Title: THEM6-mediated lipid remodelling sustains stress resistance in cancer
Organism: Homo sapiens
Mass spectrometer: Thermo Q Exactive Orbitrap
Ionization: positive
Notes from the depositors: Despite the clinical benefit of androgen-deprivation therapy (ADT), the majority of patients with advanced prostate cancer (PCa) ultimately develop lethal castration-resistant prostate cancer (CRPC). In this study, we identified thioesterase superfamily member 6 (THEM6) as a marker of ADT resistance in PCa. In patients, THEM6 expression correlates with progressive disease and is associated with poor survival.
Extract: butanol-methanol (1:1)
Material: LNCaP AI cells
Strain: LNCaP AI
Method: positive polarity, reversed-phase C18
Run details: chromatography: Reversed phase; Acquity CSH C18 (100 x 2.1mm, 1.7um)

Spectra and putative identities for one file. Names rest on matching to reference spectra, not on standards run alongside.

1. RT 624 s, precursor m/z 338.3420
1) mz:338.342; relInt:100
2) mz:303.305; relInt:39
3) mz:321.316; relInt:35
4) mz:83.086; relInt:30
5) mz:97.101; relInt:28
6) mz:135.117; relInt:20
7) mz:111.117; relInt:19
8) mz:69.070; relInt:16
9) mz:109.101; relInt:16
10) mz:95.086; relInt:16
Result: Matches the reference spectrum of FA 22:1 amide: C22H43NO, ion [M+H]+.
Peak formulas, by exact mass: 69.070 C5H9+; 83.086 C6H11+; 95.086 C7H11+; 97.101 C7H13+; 109.101 C8H13+; 111.117 C8H15+; 135.117 C10H15+; 303.305 C22H39+ (loss of H2O + NH3); 321.316 C22H41O+ (loss of NH3); 338.342 precursor

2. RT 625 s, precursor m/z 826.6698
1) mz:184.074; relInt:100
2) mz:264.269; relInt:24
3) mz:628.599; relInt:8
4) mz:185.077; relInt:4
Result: ether phosphatidylcholine; PC O-40:3; C48H92NO7P; [M+H]+. Sum composition; the individual chains are not resolved.
Peak formulas, by exact mass: 184.074 C5H15NO4P+; 264.269 C18H34N+

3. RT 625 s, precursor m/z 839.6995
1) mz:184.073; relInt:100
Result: Lipid: SM 44:3;O2 (C49H95N2O6P, [M+H]+).
Peak formulas, by exact mass: 184.073 C5H15NO4P+

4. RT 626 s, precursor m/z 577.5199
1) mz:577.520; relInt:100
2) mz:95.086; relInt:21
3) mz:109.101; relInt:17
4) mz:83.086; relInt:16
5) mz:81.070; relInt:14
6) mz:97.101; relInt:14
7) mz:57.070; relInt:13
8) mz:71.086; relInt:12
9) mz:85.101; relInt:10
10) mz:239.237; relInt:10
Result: Ion formula C37H69O4+; adduct and structure open. (p = 1.00).
Peak formulas, by exact mass: 57.070 C4H9+; 71.086 C5H11+; 81.070 C6H9+; 83.086 C6H11+; 85.101 C6H13+; 95.086 C7H11+; 97.101 C7H13+; 109.101 C8H13+; 239.237 C16H31O+; 577.520 precursor

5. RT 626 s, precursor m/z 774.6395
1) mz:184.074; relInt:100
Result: [M+H]+ of PC O-36:1, C44H88NO7P. (p = 0.99).
Peak formulas, by exact mass: 184.074 C5H15NO4P+

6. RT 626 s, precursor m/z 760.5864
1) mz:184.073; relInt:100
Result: phosphatidylcholine; PC 34:1; C42H82NO8P; [M+H]+.
Peak formulas, by exact mass: 184.073 C5H15NO4P+

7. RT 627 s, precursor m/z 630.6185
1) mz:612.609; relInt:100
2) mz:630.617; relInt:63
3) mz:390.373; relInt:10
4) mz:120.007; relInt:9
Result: Ion formula C42H80NO2+; adduct and structure open. (p = 0.94).
Peak formulas, by exact mass: 390.373 C26H48NO+; 612.609 C42H78NO+ (loss of H2O); 630.617 precursor
Ranked candidates for C42H79NO2 [M+H]+: 0.07 CCCCCC=CCC=CCCCCCCCCC1(CCCCCCCCC=CCCCCCCCC)OCC(CN(C)C)O1; 0.03 CCCCCC=CCC=CCCCCCCCCC1(CCCCCCCCCCCC=CCCCCC)OCC(CN(C)C)O1; 0.03 CCCCCC=CCC=CCCCCCCCCC1(CCCCCCCCC=CCCCCCCC)OCC(CN(C)C)CO1; 0.87 something else

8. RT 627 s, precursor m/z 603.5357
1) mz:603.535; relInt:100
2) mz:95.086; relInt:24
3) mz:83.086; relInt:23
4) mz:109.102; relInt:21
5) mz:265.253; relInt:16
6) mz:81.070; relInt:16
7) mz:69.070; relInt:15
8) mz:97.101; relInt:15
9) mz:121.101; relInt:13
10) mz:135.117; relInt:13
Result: Ion formula C39H71O4+; adduct and structure open. (p = 1.00).
Peak formulas, by exact mass: 69.070 C5H9+; 81.070 C6H9+; 83.086 C6H11+; 95.086 C7H11+; 97.101 C7H13+; 109.102 C8H13+; 121.101 C9H13+; 135.117 C10H15+; 265.253 C18H33O+; 603.535 precursor

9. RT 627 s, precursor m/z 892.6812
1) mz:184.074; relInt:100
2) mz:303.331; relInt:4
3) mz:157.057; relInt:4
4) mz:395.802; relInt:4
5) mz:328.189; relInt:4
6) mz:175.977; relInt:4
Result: Lipid: PC 44:5 (C52H94NO8P, [M+H]+).
Peak formulas, by exact mass: 184.074 C5H15NO4P+

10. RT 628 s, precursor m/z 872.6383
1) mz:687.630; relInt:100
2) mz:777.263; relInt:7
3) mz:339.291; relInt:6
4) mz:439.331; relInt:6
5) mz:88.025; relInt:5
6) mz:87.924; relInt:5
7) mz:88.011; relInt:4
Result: PS 42:2, C48H90NO10P, [M+H]+; phosphatidylserine by its class-specific fragments.
Peak formulas, by exact mass: 339.291 C21H39O3+; 687.630 C45H83O4+

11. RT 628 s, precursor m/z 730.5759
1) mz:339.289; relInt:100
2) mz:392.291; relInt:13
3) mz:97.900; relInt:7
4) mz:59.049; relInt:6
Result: Ion formula C41H81NO7P+; adduct and structure open. (p = 0.99).
Peak formulas, by exact mass: 59.049 C3H7O+; 339.289 C21H39O3+; 392.291 C24H40O4+•

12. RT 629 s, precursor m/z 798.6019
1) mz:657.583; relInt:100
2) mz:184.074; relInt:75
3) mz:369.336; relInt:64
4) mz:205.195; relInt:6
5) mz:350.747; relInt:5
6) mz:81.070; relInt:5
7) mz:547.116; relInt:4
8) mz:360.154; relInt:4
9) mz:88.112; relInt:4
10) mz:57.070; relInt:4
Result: Ion formula C45H85NO8P+; adduct and structure open. (p = 1.00).
Peak formulas, by exact mass: 81.070 C6H9+; 88.112 C5H14N+; 184.074 C5H15NO4P+; 205.195 C15H25+; 369.336 C23H45O3+; 657.583 C43H77O4+

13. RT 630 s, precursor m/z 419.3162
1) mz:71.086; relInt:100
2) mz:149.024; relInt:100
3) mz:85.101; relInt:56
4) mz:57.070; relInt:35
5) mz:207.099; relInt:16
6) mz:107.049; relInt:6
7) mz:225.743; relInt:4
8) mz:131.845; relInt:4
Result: The ion is best explained as C26H43O4+.
Peak formulas, by exact mass: 57.070 C4H9+; 71.086 C5H11+; 85.101 C6H13+; 107.049 C7H7O+; 149.024 C8H5O3+

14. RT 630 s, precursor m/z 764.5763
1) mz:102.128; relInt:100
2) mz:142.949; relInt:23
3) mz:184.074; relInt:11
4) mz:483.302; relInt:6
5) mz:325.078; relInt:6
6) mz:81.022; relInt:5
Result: Unassigned.

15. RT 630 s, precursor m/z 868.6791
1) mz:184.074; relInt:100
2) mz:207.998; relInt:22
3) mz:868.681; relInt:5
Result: Level 3: PC 42:3 | C50H94NO8P | [M+H]+.
Peak formulas, by exact mass: 184.074 C5H15NO4P+; 868.681 precursor

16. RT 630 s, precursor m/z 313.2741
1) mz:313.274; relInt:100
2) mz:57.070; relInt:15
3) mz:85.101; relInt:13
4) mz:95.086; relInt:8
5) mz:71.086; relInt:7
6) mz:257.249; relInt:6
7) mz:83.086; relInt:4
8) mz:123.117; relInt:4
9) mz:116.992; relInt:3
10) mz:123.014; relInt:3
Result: Ion formula C19H37O3+; adduct and structure open. (p = 0.98).
Peak formulas, by exact mass: 57.070 C4H9+; 71.086 C5H11+; 83.086 C6H11+; 85.101 C6H13+; 95.086 C7H11+; 123.117 C9H15+; 257.249 C16H33O2+ (loss of C3H4O); 313.274 precursor

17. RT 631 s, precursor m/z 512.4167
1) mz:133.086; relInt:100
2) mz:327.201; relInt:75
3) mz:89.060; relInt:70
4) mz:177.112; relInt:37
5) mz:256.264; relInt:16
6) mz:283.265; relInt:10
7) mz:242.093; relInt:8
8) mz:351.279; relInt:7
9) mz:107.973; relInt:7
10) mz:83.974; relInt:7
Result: Ion C26H58NO8+, likely [M+NH4]+ of C26H54O8; structure open. (p = 0.94).
Peak formulas, by exact mass: 89.060 C4H9O2+; 133.086 C6H13O3+; 177.112 C8H17O4+; 256.264 C16H34NO+; 327.201 C14H31O8+
Ranked candidates for C26H54O8 [M+NH4]+: 0.30 Dodecylheptaglycol, CCCCCCCCCCCCOCCOCCOCCOCCOCCOCCOCCO; 0.05 CCCCCCCCCCC(C)OCCOCCOCCOCCOCCOCCOCCO (in silico); 0.65 something else

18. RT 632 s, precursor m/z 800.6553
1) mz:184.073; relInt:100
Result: Level 3: PC O-38:2 | C46H90NO7P | [M+H]+.
Peak formulas, by exact mass: 184.073 C5H15NO4P+

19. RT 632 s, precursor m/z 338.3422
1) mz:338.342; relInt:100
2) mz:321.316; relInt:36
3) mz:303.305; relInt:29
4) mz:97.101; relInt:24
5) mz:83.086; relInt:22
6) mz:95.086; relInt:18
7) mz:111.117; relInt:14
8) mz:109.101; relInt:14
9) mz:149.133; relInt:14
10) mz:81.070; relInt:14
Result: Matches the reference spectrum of FA 22:1 amide: C22H43NO, ion [M+H]+.
Peak formulas, by exact mass: 81.070 C6H9+; 83.086 C6H11+; 95.086 C7H11+; 97.101 C7H13+; 109.101 C8H13+; 111.117 C8H15+; 149.133 C11H17+; 303.305 C22H39+ (loss of H2O + NH3); 321.316 C22H41O+ (loss of NH3); 338.342 precursor

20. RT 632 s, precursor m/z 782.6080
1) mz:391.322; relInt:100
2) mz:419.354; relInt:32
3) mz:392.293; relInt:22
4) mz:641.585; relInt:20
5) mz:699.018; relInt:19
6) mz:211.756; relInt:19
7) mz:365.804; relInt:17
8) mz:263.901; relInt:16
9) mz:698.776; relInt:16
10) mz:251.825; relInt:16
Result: Ion C45H85NO7P+, likely [M+H]+ of C45H84NO7P; structure open. (p = 1.00).
Peak formulas, by exact mass: 391.322 C25H43O3+; 392.293 C20H43NO4P+; 419.354 C27H47O3+; 641.585 C43H77O3+

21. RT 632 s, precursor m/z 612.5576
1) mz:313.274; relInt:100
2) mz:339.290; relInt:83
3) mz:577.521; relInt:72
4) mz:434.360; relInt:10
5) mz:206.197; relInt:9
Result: Head-group and chain ions give diacylglycerol: DG 16:0_18:1, C37H70O5, [M+NH4]+.
Peak formulas, by exact mass: 313.274 C19H37O3+; 339.290 C21H39O3+; 577.521 C37H69O4+ (loss of H2O + NH3)

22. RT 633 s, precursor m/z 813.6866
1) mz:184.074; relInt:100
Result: Ion C47H94N2O6P+, likely [M+H]+ of C47H93N2O6P; structure open. Class: Sphingolipids. (p = 1.00).
Peak formulas, by exact mass: 184.074 C5H15NO4P+

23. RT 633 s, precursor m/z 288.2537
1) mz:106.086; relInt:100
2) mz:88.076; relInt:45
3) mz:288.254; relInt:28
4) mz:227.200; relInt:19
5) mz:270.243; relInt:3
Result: [M+H]+ of C16H33NO3: Lauryl diethanolamide, CCCCCCCCCCCC(=O)N(CCO)CCO, or an isomer much like it. (p = 0.99).
Peak formulas, by exact mass: 88.076 C4H10NO+; 106.086 C4H12NO2+; 227.200 C14H27O2+ (loss of C2H7NO); 288.254 precursor
Ranked candidates for C16H33NO3 [M+H]+: 0.16 Lauryl diethanolamide, CCCCCCCCCCCC(=O)N(CCO)CCO; 0.84 something else

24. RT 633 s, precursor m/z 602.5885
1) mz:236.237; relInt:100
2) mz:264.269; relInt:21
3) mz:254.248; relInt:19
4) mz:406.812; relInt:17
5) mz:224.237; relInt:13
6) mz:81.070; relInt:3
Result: Ion formula C40H76NO2+; adduct and structure open. (p = 0.98).
Peak formulas, by exact mass: 224.237 C15H30N+; 236.237 C16H30N+; 254.248 C16H32NO+; 264.269 C18H34N+

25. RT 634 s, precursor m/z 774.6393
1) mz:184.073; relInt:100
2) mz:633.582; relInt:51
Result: ether phosphatidylcholine; PC O-36:1; C44H88NO7P; [M+H]+.
Peak formulas, by exact mass: 184.073 C5H15NO4P+; 633.582 C41H77O4+

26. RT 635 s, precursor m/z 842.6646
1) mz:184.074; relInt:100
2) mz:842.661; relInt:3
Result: Ion C48H93NO8P+, likely [M+H]+ of C48H92NO8P; structure open. (p = 1.00).
Peak formulas, by exact mass: 184.074 C5H15NO4P+; 842.661 precursor

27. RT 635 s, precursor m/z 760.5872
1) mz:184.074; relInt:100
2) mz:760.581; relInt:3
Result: phosphatidylcholine; PC 34:1; C42H82NO8P; [M+H]+. Only the total of carbons and double bonds is known.
Peak formulas, by exact mass: 184.074 C5H15NO4P+; 760.581 precursor

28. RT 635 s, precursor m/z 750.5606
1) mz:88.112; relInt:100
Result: Not annotated.

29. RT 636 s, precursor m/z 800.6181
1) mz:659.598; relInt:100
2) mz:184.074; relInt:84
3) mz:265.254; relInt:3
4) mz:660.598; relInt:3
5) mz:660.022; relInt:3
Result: Ion formula C45H87NO8P+; adduct and structure open. (p = 1.00).
Peak formulas, by exact mass: 184.074 C5H15NO4P+; 659.598 C43H79O4+

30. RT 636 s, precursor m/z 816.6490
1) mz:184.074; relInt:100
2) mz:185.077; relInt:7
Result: Fragments are those of a phosphatidylcholine. Mass fits PC 38:1, C46H90NO8P, as [M+H]+.
Peak formulas, by exact mass: 184.074 C5H15NO4P+

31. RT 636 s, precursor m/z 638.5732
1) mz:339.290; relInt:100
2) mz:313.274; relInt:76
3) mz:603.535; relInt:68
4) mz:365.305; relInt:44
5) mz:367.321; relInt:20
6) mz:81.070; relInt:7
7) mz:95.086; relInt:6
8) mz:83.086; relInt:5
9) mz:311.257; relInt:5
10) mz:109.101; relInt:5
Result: DG 36:2, C39H72O5, [M+NH4]+; diacylglycerol by its class-specific fragments.
Peak formulas, by exact mass: 81.070 C6H9+; 83.086 C6H11+; 95.086 C7H11+; 109.101 C8H13+; 311.257 C19H35O3+; 313.274 C19H37O3+; 339.290 C21H39O3+; 365.305 C23H41O3+; 367.321 C23H43O3+; 603.535 C39H71O4+ (loss of H2O + NH3)

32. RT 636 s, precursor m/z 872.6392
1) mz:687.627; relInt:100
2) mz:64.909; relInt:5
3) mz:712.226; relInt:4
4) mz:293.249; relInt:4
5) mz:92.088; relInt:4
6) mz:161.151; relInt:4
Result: Level 3: PS 42:2 | C48H90NO10P | [M+H]+.
Peak formulas, by exact mass: 293.249 C19H33O2+; 687.627 C45H83O4+

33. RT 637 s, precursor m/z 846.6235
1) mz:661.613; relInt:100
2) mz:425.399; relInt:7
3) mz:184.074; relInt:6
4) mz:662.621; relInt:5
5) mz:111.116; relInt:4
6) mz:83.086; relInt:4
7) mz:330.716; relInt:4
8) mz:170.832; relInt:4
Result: [M+H]+ of PS 40:1, C46H88NO10P (rule-based lipid annotation).
Peak formulas, by exact mass: 425.399 C27H53O3+; 661.613 C43H81O4+; 662.621 C39H85NO4P+

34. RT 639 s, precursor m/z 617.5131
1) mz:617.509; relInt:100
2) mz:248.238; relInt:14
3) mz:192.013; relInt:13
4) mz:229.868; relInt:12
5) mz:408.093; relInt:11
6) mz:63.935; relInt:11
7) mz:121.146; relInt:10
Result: No confident match or formula.

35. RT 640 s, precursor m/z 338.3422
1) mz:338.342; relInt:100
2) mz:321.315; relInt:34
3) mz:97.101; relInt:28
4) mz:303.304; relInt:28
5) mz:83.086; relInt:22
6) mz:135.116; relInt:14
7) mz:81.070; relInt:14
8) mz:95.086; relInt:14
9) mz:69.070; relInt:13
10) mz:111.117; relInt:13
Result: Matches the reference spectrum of FA 22:1 amide: C22H43NO, ion [M+H]+.
Peak formulas, by exact mass: 69.070 C5H9+; 81.070 C6H9+; 83.086 C6H11+; 95.086 C7H11+; 97.101 C7H13+; 111.117 C8H15+; 135.116 C10H15+; 303.304 C22H39+ (loss of H2O + NH3); 321.315 C22H41O+ (loss of NH3); 338.342 precursor

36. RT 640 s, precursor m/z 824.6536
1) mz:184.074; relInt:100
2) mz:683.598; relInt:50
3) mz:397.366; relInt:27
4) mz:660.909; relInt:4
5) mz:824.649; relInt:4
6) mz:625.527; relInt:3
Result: Level 3: PC O-40:4 | C48H90NO7P | [M+H]+.
Peak formulas, by exact mass: 184.074 C5H15NO4P+; 683.598 C45H79O4+; 824.649 precursor

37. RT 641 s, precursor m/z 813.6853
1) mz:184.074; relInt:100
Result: Ion C47H94N2O6P+, likely [M+H]+ of C47H93N2O6P; structure open. (p = 1.00).
Peak formulas, by exact mass: 184.074 C5H15NO4P+

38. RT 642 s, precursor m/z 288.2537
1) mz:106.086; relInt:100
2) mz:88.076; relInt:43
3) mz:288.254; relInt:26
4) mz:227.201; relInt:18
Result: [M+H]+ of C16H33NO3: Lauryl diethanolamide, CCCCCCCCCCCC(=O)N(CCO)CCO, or an isomer much like it. (p = 0.99).
Peak formulas, by exact mass: 88.076 C4H10NO+; 106.086 C4H12NO2+; 227.201 C14H27O2+ (loss of C2H7NO); 288.254 precursor
Ranked candidates for C16H33NO3 [M+H]+: 0.16 Lauryl diethanolamide, CCCCCCCCCCCC(=O)N(CCO)CCO; 0.84 something else
